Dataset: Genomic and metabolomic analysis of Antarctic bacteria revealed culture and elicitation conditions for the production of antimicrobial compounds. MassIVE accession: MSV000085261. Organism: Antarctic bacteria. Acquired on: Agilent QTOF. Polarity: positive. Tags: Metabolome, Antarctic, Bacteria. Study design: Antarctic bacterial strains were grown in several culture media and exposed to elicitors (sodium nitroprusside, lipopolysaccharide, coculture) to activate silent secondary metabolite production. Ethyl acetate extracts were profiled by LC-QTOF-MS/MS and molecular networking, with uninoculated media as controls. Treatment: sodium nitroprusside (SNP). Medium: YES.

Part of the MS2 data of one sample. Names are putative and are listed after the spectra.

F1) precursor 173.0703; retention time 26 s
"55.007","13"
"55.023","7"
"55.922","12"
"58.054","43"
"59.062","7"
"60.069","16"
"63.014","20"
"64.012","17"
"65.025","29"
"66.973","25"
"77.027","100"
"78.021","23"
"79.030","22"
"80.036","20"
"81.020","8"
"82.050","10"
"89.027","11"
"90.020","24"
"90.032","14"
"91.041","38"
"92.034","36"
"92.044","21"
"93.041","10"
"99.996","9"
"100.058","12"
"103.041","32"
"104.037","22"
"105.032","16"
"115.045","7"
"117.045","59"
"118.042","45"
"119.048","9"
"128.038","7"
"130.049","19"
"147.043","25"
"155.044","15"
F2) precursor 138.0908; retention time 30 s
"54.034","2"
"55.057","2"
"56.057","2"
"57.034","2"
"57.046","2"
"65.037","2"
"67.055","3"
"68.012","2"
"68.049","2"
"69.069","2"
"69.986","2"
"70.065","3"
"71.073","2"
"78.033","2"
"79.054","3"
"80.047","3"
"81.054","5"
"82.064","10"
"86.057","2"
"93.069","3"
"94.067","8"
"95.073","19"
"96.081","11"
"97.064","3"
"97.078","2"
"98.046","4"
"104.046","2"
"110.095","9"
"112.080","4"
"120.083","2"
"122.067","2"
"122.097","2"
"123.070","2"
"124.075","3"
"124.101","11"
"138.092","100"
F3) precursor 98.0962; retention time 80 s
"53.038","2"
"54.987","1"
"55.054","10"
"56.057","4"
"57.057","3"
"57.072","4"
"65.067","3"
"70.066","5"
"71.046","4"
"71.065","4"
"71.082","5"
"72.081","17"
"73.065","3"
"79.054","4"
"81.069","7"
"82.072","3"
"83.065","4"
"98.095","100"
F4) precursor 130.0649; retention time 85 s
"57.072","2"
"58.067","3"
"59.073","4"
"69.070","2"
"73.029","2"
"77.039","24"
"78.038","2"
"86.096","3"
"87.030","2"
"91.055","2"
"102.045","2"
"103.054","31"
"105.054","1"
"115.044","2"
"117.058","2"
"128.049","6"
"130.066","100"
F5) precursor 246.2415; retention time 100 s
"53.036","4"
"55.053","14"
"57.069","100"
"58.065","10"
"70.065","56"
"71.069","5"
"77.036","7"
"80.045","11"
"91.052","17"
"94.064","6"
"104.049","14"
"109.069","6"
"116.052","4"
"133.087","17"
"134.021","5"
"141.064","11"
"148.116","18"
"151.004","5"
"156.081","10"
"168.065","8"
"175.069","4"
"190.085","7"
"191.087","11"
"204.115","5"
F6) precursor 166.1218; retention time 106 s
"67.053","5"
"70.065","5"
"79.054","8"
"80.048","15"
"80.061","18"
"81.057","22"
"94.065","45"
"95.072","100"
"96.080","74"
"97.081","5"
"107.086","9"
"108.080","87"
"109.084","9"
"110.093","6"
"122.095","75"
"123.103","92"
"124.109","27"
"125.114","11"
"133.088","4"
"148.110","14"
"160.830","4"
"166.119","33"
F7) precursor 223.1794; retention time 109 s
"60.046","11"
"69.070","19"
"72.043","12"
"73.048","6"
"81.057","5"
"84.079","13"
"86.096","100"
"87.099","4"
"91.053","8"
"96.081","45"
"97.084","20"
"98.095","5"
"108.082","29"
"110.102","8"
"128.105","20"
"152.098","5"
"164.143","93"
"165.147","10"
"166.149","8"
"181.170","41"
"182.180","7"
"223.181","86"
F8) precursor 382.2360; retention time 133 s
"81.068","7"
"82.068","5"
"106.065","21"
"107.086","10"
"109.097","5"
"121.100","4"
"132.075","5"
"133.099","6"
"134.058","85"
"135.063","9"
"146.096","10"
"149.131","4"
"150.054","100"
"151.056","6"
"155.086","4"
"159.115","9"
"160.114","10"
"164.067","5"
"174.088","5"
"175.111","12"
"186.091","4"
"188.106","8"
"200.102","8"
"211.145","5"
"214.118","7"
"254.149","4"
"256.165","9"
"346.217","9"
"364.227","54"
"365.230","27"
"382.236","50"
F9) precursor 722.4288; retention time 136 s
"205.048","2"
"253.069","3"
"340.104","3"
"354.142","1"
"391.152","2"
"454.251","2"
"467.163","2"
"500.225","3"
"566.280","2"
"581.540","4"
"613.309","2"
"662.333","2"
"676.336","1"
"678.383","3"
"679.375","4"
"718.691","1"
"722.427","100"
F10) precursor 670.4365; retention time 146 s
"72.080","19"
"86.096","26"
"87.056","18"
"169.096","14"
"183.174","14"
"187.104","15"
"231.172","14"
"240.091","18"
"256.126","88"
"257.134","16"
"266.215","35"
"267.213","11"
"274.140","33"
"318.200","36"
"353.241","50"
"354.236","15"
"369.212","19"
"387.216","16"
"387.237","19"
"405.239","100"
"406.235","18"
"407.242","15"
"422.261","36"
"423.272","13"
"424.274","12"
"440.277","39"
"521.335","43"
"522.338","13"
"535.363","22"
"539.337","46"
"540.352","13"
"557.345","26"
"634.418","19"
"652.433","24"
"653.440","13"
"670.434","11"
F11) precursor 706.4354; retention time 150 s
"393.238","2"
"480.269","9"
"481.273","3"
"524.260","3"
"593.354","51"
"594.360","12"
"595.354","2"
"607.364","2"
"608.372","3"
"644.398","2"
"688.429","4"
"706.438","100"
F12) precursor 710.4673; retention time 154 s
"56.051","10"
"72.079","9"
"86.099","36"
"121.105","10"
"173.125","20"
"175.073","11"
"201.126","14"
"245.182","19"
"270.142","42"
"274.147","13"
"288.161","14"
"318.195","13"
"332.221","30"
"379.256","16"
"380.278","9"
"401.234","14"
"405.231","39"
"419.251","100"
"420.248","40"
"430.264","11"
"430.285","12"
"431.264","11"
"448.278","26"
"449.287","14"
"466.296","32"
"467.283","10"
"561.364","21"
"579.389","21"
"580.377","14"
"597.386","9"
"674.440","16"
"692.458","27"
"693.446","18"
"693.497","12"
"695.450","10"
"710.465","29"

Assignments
F1 (173.0703): Composition C10H9N2O+; not identified further. Another ion of the same compound would help confirm this.
Peaks: 90.032 C6H4N+; 105.032 C7H5O+; 117.045 C7H5N2+
F2 (138.0908): Composition C8H12NO+; not identified further. Confidence 0.99.
Peaks: 54.034 C3H4N+; 57.034 C3H5O+; 65.037 C5H5+; 67.055 C5H7+; 68.012 C3H2NO+; 68.049 C4H6N+; 69.069 C5H9+; 70.065 C4H8N+; 78.033 C5H4N+; 79.054 C6H7+; 82.064 C5H8N+; 93.069 C7H9+; 96.081 C6H10N+; 97.064 C6H9O+; 110.095 C7H12N+; 124.075 C7H10NO+; 138.092 C8H12NO+ precursor
F3 (98.0962): C6H12N+; most likely C6H11N as [M+H]+. No structure assigned. Confidence 0.94.
Peaks: 53.038 C4H5+; 55.054 C4H7+; 70.066 C4H8N+; 72.081 C4H10N+; 81.069 C6H9+; 98.095 C6H12N+ precursor
F4 (130.0649): Composition C9H8N+; not identified further. Confidence 1.00.
Peaks: 77.039 C6H5+; 91.055 C7H7+; 103.054 C8H7+; 130.066 C9H8N+ precursor
F5 (246.2415): Composition C14H32NO2+; not identified further.
Chance of each structure for C14H28O2 [M+NH4]+: Ethyl dodecanoate, CCCCCCCCCCCC(=O)OCC: 0.24; Heptyl heptanoate, CCCCCCCOC(=O)CCCCCC: 0.08; Hexyl octanoate, CCCCCCCC(=O)OCCCCCC: 0.05; not listed: 0.63
Peaks: 55.053 C4H7+; 57.069 C4H9+; 58.065 C3H8N+; 70.065 C4H8N+
F6 (166.1218): Composition C10H16NO+; not identified further.
Peaks: 67.053 C5H7+; 70.065 C4H8N+; 79.054 C6H7+; 80.048 C5H6N+; 94.065 C6H8N+; 96.080 C6H10N+; 107.086 C8H11+; 108.080 C7H10N+; 122.095 C8H12N+; 148.110 C10H14N+
F7 (223.1794): C13H23N2O+; most likely C13H22N2O as [M+H]+. No structure assigned.
Peaks: 69.070 C5H9+; 72.043 C3H6NO+; 84.079 C5H10N+; 86.096 C5H12N+; 91.053 C7H7+; 96.081 C6H10N+; 98.095 C6H12N+; 128.105 C7H14NO+; 164.143 C11H18N+; 181.170 C11H21N2+; 223.181 C13H23N2O+ precursor
F8 (382.2360): Composition C24H32NO3+; not identified further.
Peaks: 81.068 C6H9+; 106.065 C7H8N+; 107.086 C8H11+; 121.100 C9H13+; 134.058 C8H8NO+; 146.096 C10H12N+; 149.131 C11H17+; 150.054 C8H8NO2+; 155.086 C12H11+; 159.115 C12H15+; 175.111 C12H15O+; 186.091 C12H12NO+; 188.106 C12H14NO+; 346.217 C24H28NO+; 364.227 C24H30NO2+; 382.236 C24H32NO3+ precursor
F9 (722.4288): Unassigned.
F10 (670.4365): C33H60N5O9+; most likely C33H59N5O9 as [M+H]+. No structure assigned. Confidence 0.94.
Chance of each structure for C33H59N5O9 [M+H]+: Stephensiolide I, CCCCCCCCCCCC(=O)NC1C(=O)NC(CO)C(=O)NC(CO)C(=O)NC(C(C)C)C(=O)NC(C(C)CC)C(=O)OC1C: 0.31; not listed: 0.69
Peaks: 72.080 C4H10N+; 86.096 C5H12N+; 87.056 C3H7N2O+; 169.096 C8H13N2O2+; 183.174 C12H23O+; 240.091 C5H14N5O6+; 318.200 C14H28N3O5+; 387.237 C20H35O7+; 405.239 C22H33N2O5+; 406.235 C21H32N3O5+; 424.274 C17H38N5O7+; 440.277 C22H38N3O6+; 539.337 C27H47N4O7+; 557.345 C28H49N2O9+; 634.418 C33H56N5O7+; 670.434 C33H60N5O9+ precursor
F11 (706.4354): C34H61N5NaO9+; most likely C34H61N5O9 as [M+Na]+. No structure assigned.
Chance of each structure for C34H61N5O9 [M+Na]+: Stephensiolide K, CCCCCCCCCCCC(=O)NC1C(=O)NC(CO)C(=O)NC(CO)C(=O)NC(C(C)CC)C(=O)NC(C(C)CC)C(=O)OC1C: 0.18; CCCCCCC1CC(=O)NC(CC(C)C)C(=O)NC(CO)C(=O)NC(C(C)O)C(=O)NC(CC(C)C)C(=O)NC(C(C)CC)C(=O)O1 (in silico): 0.03; not listed: 0.79
Peaks: 688.429 C34H59N5NaO8+; 706.438 C34H61N5NaO9+ precursor
F12 (710.4673): Ion C40H59F3N7O+; neutral C40H58F3N7O, RDBE 14; structure open.
Peaks: 56.051 C3H6N+; 72.079 C4H10N+; 245.182 C13H23F2N2+; 270.142 C13H18F2N3O+; 405.231 C26H30FN2O+; 449.287 C25H36F3N4+; 466.296 C27H37FN5O+; 467.283 C29H37F2N2O+; 597.386 C34H48F3N6+; 692.458 C40H57F3N7+; 693.446 C40H56F3N6O+; 710.465 C40H59F3N7O+ precursor
